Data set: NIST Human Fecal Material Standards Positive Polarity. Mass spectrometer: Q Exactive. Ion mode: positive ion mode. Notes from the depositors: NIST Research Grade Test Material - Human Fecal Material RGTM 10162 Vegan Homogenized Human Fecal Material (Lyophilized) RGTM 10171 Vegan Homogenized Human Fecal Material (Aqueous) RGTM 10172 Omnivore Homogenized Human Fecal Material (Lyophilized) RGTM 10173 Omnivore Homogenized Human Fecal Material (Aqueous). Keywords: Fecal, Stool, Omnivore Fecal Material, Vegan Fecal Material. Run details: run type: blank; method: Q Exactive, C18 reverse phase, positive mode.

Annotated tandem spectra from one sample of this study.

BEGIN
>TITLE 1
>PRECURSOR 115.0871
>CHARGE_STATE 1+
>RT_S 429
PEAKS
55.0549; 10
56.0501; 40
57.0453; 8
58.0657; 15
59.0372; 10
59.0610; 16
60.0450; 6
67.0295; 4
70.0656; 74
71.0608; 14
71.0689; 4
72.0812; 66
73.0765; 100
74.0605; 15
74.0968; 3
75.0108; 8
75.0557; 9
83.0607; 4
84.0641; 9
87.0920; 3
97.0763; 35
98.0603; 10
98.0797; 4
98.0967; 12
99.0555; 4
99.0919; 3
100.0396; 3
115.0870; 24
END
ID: Ion C5H11N2O+, likely [M+H]+ of C5H10N2O; structure open.
Fragment ions: 115.0870 precursor; 99.0555 C4H7N2O+ (CH4 lost); 98.0603 C5H8NO+ (NH3 lost); 97.0763 C5H9N2+ (H2O lost); 75.0557 C2H7N2O+ (C3H4 lost); 74.0605 C3H8NO+ (C2H3N lost); 73.0765 C3H9N2+ (C2H2O lost); 72.0812 C4H10N+ (HNCO lost); 71.0608 C3H7N2+ (C2H4O lost); 70.0656 C4H8N+ (CH3NO lost); 60.0450 C2H6NO+ (C3H5N lost); 59.0610 C2H7N2+ (C3H4O lost); 58.0657 C3H8N+ (C2H3NO lost); 57.0453 C2H5N2+ (C3H6O lost); 56.0501 C3H6N+ (C2H5NO lost); 55.0549 C4H7+ (CH4N2O lost)

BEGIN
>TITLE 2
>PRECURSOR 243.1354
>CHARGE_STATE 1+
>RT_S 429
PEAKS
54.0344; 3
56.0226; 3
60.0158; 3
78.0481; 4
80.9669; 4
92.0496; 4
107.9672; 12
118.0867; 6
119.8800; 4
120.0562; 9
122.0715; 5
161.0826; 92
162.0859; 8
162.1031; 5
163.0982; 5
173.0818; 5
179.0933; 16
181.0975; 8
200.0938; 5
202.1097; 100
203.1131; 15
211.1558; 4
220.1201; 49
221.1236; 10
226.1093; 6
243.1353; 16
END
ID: Composition C12H15N6+; not identified further. This ion alone may not settle the call.
Fragment ions: 243.1353 precursor; 226.1093 C12H12N5+ (NH3 lost); 202.1097 C10H12N5+ (C2H3N lost); 200.0938 C10H10N5+ (C2H5N lost); 173.0818 C9H9N4+ (C3H6N2 lost); 163.0982 C8H11N4+ (C4H4N2 lost); 162.1031 C9H12N3+ (C3H3N3 lost); 161.0826 C8H9N4+ (C4H6N2 lost); 122.0715 C6H8N3+ (C6H7N3 lost); 120.0562 C6H6N3+ (C6H9N3 lost)

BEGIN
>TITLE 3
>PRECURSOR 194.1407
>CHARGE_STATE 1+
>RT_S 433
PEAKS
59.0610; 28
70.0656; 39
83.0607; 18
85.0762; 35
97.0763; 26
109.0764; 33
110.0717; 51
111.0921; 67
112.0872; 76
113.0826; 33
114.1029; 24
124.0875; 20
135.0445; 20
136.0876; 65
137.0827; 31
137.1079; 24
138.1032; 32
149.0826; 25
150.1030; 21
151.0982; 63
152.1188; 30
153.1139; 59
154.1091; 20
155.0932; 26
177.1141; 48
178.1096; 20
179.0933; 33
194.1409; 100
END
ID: Composition C9H16N5+; not identified further.
Fragment ions: 194.1409 precursor; 178.1096 C8H12N5+ (CH4 lost); 154.1091 C6H12N5+ (C3H4 lost); 153.1139 C7H13N4+ (C2H3N lost); 152.1188 C8H14N3+ (CH2N2 lost); 151.0982 C7H11N4+ (C2H5N lost); 150.1030 C8H12N3+ (CH4N2 lost); 149.0826 C7H9N4+ (C2H7N lost); 138.1032 C7H12N3+ (C2H4N2 lost); 137.1079 C8H13N2+ (CH3N3 lost); 137.0827 C6H9N4+ (C3H7N lost); 136.0876 C7H10N3+ (C2H6N2 lost); 124.0875 C6H10N3+ (C3H6N2 lost); 114.1029 C5H12N3+ (C4H4N2 lost); 113.0826 C4H9N4+ (C5H7N lost); 112.0872 C5H10N3+ (C4H6N2 lost); 111.0921 C6H11N2+ (C3H5N3 lost); 110.0717 C5H8N3+ (C4H8N2 lost); 109.0764 C6H9N2+ (C3H7N3 lost); 97.0763 C5H9N2+ (C4H7N3 lost); 85.0762 C4H9N2+ (C5H7N3 lost); 83.0607 C4H7N2+ (C5H9N3 lost); 70.0656 C4H8N+ (C5H8N4 lost); 59.0610 C2H7N2+ (C7H9N3 lost)

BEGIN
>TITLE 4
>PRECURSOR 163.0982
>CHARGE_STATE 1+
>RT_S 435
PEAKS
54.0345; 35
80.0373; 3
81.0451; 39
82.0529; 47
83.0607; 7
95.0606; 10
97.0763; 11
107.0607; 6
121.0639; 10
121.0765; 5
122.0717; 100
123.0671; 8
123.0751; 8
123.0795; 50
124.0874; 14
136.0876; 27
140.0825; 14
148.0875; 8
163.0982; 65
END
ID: Composition C8H11N4+; not identified further.
Fragment ions: 163.0982 precursor; 136.0876 C7H10N3+ (HCN lost); 124.0874 C6H10N3+ (C2HN lost); 123.0795 C6H9N3+•; 123.0671 C5H7N4+ (C3H4 lost); 122.0717 C6H8N3+ (C2H3N lost); 121.0765 C7H9N2+ (CH2N2 lost); 107.0607 C6H7N2+ (C2H4N2 lost); 97.0763 C5H9N2+ (C3H2N2 lost); 95.0606 C5H7N2+ (C3H4N2 lost); 83.0607 C4H7N2+ (C4H4N2 lost); 81.0451 C4H5N2+ (C4H6N2 lost); 54.0345 C3H4N+ (C5H7N3 lost)

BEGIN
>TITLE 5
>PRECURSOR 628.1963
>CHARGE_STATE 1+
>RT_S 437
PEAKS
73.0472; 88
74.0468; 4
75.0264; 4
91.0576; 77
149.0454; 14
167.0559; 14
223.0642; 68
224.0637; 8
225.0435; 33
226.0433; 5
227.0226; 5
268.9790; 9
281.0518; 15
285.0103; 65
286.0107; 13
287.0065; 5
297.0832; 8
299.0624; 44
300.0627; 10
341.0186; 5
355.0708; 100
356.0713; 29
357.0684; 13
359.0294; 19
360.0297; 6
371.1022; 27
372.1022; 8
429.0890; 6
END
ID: No annotation.

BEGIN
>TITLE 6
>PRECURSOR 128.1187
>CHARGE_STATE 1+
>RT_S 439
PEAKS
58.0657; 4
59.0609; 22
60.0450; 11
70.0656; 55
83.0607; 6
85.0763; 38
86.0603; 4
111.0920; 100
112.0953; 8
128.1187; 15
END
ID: Composition C6H14N3+; not identified further.
Fragment ions: 128.1187 precursor; 111.0920 C6H11N2+ (NH3 lost); 85.0763 C4H9N2+ (C2H5N lost); 83.0607 C4H7N2+ (C2H7N lost); 70.0656 C4H8N+ (C2H6N2 lost); 59.0609 C2H7N2+ (C4H7N lost)
Candidates for C6H13N3 [M+H]+, with the chance of each: 2-(2-methyl-4,5-dihydroimidazol-1-yl)ethanamine, CC1=NCCN1CCN, p=10%; none of these, p=90%

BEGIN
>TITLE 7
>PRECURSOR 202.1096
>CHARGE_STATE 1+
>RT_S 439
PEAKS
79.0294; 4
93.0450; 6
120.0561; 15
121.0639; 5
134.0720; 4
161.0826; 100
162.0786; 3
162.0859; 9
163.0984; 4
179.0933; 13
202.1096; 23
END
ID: Composition C10H12N5+; not identified further.
Fragment ions: 202.1096 precursor; 161.0826 C8H9N4+ (C2H3N lost); 120.0561 C6H6N3+ (C4H6N2 lost); 93.0450 C5H5N2+ (C5H7N3 lost)

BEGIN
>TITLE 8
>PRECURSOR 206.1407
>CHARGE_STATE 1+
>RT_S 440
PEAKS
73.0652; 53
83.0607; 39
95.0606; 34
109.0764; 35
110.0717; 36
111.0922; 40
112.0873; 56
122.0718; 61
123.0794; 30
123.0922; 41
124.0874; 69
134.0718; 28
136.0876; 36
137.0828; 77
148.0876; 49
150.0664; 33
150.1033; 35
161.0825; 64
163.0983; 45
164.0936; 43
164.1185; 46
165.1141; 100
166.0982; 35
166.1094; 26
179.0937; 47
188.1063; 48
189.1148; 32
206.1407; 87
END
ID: Best ion formula, uncertain: C10H16N5+.
Fragment ions: 206.1407 precursor; 189.1148 C10H13N4+ (NH3 lost); 188.1063 C10H12N4+•; 166.1094 C7H12N5+ (C3H4 lost); 165.1141 C8H13N4+ (C2H3N lost); 164.1185 C9H14N3+ (CH2N2 lost); 164.0936 C7H10N5+ (C3H6 lost); 163.0983 C8H11N4+ (C2H5N lost); 161.0825 C8H9N4+ (C2H7N lost); 150.1033 C8H12N3+ (C2H4N2 lost); 148.0876 C8H10N3+ (C2H6N2 lost); 137.0828 C6H9N4+ (C4H7N lost); 136.0876 C7H10N3+ (C3H6N2 lost); 134.0718 C7H8N3+ (C3H8N2 lost); 124.0874 C6H10N3+ (C4H6N2 lost); 123.0922 C7H11N2+ (C3H5N3 lost); 123.0794 C6H9N3+•; 122.0718 C6H8N3+ (C4H8N2 lost); 112.0873 C5H10N3+ (C5H6N2 lost); 111.0922 C6H11N2+ (C4H5N3 lost); 110.0717 C5H8N3+ (C5H8N2 lost); 109.0764 C6H9N2+ (C4H7N3 lost); 95.0606 C5H7N2+ (C5H9N3 lost); 83.0607 C4H7N2+ (C6H9N3 lost)

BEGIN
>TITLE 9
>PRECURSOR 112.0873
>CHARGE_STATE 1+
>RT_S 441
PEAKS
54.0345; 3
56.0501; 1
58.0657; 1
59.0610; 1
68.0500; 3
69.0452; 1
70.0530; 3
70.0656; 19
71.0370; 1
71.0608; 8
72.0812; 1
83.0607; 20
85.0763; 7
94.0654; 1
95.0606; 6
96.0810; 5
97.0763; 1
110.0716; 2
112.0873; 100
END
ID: Composition C5H10N3+; not identified further.
Fragment ions: 112.0873 precursor; 95.0606 C5H7N2+ (NH3 lost); 85.0763 C4H9N2+ (HCN lost); 83.0607 C4H7N2+ (CH3N lost); 72.0812 C4H10N+ (CN2 lost); 71.0608 C3H7N2+ (C2H3N lost); 70.0656 C4H8N+ (CH2N2 lost); 69.0452 C3H5N2+ (C2H5N lost); 68.0500 C4H6N+ (CH4N2 lost); 58.0657 C3H8N+ (C2H2N2 lost); 56.0501 C3H6N+ (C2H4N2 lost); 54.0345 C3H4N+ (C2H6N2 lost)

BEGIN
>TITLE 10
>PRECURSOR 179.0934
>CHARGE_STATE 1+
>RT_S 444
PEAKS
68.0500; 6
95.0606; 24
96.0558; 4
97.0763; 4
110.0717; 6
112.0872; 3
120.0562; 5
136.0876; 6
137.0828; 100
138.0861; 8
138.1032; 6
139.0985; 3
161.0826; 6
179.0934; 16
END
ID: Composition C8H11N4O+; not identified further.
Fragment ions: 179.0934 precursor; 161.0826 C8H9N4+ (H2O lost); 137.0828 C6H9N4+ (C2H2O lost); 136.0876 C7H10N3+ (HNCO lost); 120.0562 C6H6N3+ (C2H5NO lost); 110.0717 C5H8N3+ (C3H3NO lost); 95.0606 C5H7N2+ (C3H4N2O lost); 68.0500 C4H6N+ (C4H5N3O lost)

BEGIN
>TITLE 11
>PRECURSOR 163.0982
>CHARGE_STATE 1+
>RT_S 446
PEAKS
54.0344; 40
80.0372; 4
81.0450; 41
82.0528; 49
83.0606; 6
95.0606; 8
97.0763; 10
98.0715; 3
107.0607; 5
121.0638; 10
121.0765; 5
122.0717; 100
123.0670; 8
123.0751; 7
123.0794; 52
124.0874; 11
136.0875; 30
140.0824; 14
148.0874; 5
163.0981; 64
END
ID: Composition C8H11N4+; not identified further.
Fragment ions: 163.0981 precursor; 136.0875 C7H10N3+ (HCN lost); 124.0874 C6H10N3+ (C2HN lost); 123.0794 C6H9N3+•; 123.0670 C5H7N4+ (C3H4 lost); 122.0717 C6H8N3+ (C2H3N lost); 121.0765 C7H9N2+ (CH2N2 lost); 107.0607 C6H7N2+ (C2H4N2 lost); 97.0763 C5H9N2+ (C3H2N2 lost); 95.0606 C5H7N2+ (C3H4N2 lost); 83.0606 C4H7N2+ (C4H4N2 lost); 81.0450 C4H5N2+ (C4H6N2 lost); 54.0344 C3H4N+ (C5H7N3 lost)

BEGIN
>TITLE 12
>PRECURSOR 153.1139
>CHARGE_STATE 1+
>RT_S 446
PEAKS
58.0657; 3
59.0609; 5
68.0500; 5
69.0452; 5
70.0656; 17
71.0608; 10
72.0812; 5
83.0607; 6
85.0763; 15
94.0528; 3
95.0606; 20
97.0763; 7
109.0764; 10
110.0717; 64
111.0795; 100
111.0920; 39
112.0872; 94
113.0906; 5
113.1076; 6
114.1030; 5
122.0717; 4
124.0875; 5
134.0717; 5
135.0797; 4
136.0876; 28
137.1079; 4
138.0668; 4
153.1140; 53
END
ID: Composition C7H13N4+; not identified further.
Fragment ions: 153.1140 precursor; 136.0876 C7H10N3+ (NH3 lost); 124.0875 C6H10N3+ (CH3N lost); 114.1030 C5H12N3+ (C2HN lost); 113.1076 C6H13N2+ (CN2 lost); 112.0872 C5H10N3+ (C2H3N lost); 111.0920 C6H11N2+ (CH2N2 lost); 110.0717 C5H8N3+ (C2H5N lost); 109.0764 C6H9N2+ (CH4N2 lost); 97.0763 C5H9N2+ (C2H4N2 lost); 95.0606 C5H7N2+ (C2H6N2 lost); 85.0763 C4H9N2+ (C3H4N2 lost); 83.0607 C4H7N2+ (C3H6N2 lost); 72.0812 C4H10N+ (C3H3N3 lost); 71.0608 C3H7N2+ (C4H6N2 lost); 70.0656 C4H8N+ (C3H5N3 lost); 69.0452 C3H5N2+ (C4H8N2 lost); 68.0500 C4H6N+ (C3H7N3 lost); 59.0609 C2H7N2+ (C5H6N2 lost)

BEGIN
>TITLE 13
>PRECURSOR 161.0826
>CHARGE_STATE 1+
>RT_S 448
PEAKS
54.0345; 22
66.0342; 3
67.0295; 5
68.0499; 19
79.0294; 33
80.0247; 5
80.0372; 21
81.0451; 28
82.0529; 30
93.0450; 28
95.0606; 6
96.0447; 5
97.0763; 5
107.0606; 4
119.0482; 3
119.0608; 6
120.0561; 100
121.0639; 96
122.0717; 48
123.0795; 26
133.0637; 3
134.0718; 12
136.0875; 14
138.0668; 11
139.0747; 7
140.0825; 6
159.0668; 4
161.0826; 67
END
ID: Composition C8H9N4+; not identified further.
Fragment ions: 161.0826 precursor; 134.0718 C7H8N3+ (HCN lost); 122.0717 C6H8N3+ (C2HN lost); 121.0639 C6H7N3+•; 120.0561 C6H6N3+ (C2H3N lost); 119.0608 C7H7N2+ (CH2N2 lost); 107.0606 C6H7N2+ (C2H2N2 lost); 95.0606 C5H7N2+ (C3H2N2 lost); 93.0450 C5H5N2+ (C3H4N2 lost); 81.0451 C4H5N2+ (C4H4N2 lost); 80.0372 C4H4N2+•; 80.0247 C3H2N3+ (C5H7N lost); 79.0294 C4H3N2+ (C4H6N2 lost); 68.0499 C4H6N+ (C4H3N3 lost); 67.0295 C3H3N2+ (C5H6N2 lost); 54.0345 C3H4N+ (C5H5N3 lost)

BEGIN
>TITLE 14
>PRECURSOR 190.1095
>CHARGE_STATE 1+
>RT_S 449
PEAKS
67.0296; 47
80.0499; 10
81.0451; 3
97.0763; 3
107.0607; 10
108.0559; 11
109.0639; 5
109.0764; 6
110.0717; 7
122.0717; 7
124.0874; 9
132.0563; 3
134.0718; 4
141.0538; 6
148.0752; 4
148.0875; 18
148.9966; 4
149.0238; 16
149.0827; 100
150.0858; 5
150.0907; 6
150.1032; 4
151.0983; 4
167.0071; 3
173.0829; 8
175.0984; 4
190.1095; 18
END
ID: Composition C9H12N5+; not identified further.
Fragment ions: 190.1095 precursor; 173.0829 C9H9N4+ (NH3 lost); 151.0983 C7H11N4+ (C2HN lost); 150.1032 C8H12N3+ (CN2 lost); 149.0827 C7H9N4+ (C2H3N lost); 148.0875 C8H10N3+ (CH2N2 lost); 124.0874 C6H10N3+ (C3H2N2 lost); 122.0717 C6H8N3+ (C3H4N2 lost); 110.0717 C5H8N3+ (C4H4N2 lost); 109.0764 C6H9N2+ (C3H3N3 lost); 108.0559 C5H6N3+ (C4H6N2 lost); 107.0607 C6H7N2+ (C3H5N3 lost); 80.0499 C5H6N+ (C4H6N4 lost); 67.0296 C3H3N2+ (C6H9N3 lost)

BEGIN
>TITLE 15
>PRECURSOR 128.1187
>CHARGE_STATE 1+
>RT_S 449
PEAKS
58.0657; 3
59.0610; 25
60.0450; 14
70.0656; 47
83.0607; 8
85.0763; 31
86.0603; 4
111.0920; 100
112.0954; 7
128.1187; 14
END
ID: Composition C6H14N3+; not identified further.
Fragment ions: 128.1187 precursor; 111.0920 C6H11N2+ (NH3 lost); 85.0763 C4H9N2+ (C2H5N lost); 83.0607 C4H7N2+ (C2H7N lost); 70.0656 C4H8N+ (C2H6N2 lost); 59.0610 C2H7N2+ (C4H7N lost)
Candidates for C6H13N3 [M+H]+, with the chance of each: 2-(2-methyl-4,5-dihydroimidazol-1-yl)ethanamine, CC1=NCCN1CCN, p=10%; none of these, p=90%

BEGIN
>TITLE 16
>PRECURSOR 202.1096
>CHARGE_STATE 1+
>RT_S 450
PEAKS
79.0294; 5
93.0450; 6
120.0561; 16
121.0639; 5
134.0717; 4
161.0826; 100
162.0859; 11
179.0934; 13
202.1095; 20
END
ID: Composition C10H12N5+; not identified further.
Fragment ions: 202.1095 precursor; 161.0826 C8H9N4+ (C2H3N lost); 134.0717 C7H8N3+ (C3H4N2 lost); 120.0561 C6H6N3+ (C4H6N2 lost); 93.0450 C5H5N2+ (C5H7N3 lost); 79.0294 C4H3N2+ (C6H9N3 lost)

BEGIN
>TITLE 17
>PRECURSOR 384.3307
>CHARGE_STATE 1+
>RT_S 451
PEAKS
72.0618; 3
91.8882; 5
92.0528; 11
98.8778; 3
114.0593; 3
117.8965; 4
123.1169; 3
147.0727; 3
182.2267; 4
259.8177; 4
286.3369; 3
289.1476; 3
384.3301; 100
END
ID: Unknown.

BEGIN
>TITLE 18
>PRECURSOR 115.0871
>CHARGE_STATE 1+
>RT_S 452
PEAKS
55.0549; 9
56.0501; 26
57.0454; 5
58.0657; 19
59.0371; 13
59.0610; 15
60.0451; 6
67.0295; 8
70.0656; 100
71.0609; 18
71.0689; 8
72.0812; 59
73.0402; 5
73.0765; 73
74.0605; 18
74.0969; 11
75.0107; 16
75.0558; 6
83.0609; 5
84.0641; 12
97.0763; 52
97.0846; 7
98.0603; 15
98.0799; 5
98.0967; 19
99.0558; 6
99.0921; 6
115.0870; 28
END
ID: Ion C5H11N2O+, likely [M+H]+ of C5H10N2O; structure open.
Fragment ions: 115.0870 precursor; 99.0558 C4H7N2O+ (CH4 lost); 98.0603 C5H8NO+ (NH3 lost); 97.0763 C5H9N2+ (H2O lost); 83.0609 C4H7N2+ (CH4O lost); 75.0558 C2H7N2O+ (C3H4 lost); 74.0605 C3H8NO+ (C2H3N lost); 73.0765 C3H9N2+ (C2H2O lost); 73.0402 C2H5N2O+ (C3H6 lost); 72.0812 C4H10N+ (HNCO lost); 71.0609 C3H7N2+ (C2H4O lost); 70.0656 C4H8N+ (CH3NO lost); 67.0295 C3H3N2+ (C2H8O lost); 60.0451 C2H6NO+ (C3H5N lost); 59.0610 C2H7N2+ (C3H4O lost); 58.0657 C3H8N+ (C2H3NO lost); 57.0454 C2H5N2+ (C3H6O lost); 56.0501 C3H6N+ (C2H5NO lost); 55.0549 C4H7+ (CH4N2O lost)

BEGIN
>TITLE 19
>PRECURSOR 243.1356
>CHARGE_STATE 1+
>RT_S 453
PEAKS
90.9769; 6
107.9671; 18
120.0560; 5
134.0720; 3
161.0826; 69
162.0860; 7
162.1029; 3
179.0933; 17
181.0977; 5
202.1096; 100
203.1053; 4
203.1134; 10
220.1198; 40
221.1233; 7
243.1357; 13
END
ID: Composition C12H15N6+; not identified further. This ion alone may not settle the call.
Fragment ions: 243.1357 precursor; 202.1096 C10H12N5+ (C2H3N lost); 161.0826 C8H9N4+ (C4H6N2 lost); 120.0560 C6H6N3+ (C6H9N3 lost)

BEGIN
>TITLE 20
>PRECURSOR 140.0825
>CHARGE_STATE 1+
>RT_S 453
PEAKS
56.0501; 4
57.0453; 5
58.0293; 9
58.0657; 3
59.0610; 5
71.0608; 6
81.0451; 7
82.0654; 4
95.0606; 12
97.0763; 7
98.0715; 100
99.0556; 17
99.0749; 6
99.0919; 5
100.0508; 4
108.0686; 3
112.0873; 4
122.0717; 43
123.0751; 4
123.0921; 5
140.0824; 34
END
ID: Ion C6H10N3O+, likely [M+H]+ of C6H9N3O; structure open. Class: Organonitrogen compounds.
Fragment ions: 140.0824 precursor; 122.0717 C6H8N3+ (H2O lost); 100.0508 C3H6N3O+ (C3H4 lost); 99.0556 C4H7N2O+ (C2H3N lost); 98.0715 C4H8N3+ (C2H2O lost); 97.0763 C5H9N2+ (HNCO lost); 95.0606 C5H7N2+ (CH3NO lost); 81.0451 C4H5N2+ (C2H5NO lost); 71.0608 C3H7N2+ (C3H3NO lost); 59.0610 C2H7N2+ (C4H3NO lost); 58.0293 C2H4NO+ (C4H6N2 lost); 57.0453 C2H5N2+ (C4H5NO lost); 56.0501 C3H6N+ (C3H4N2O lost)
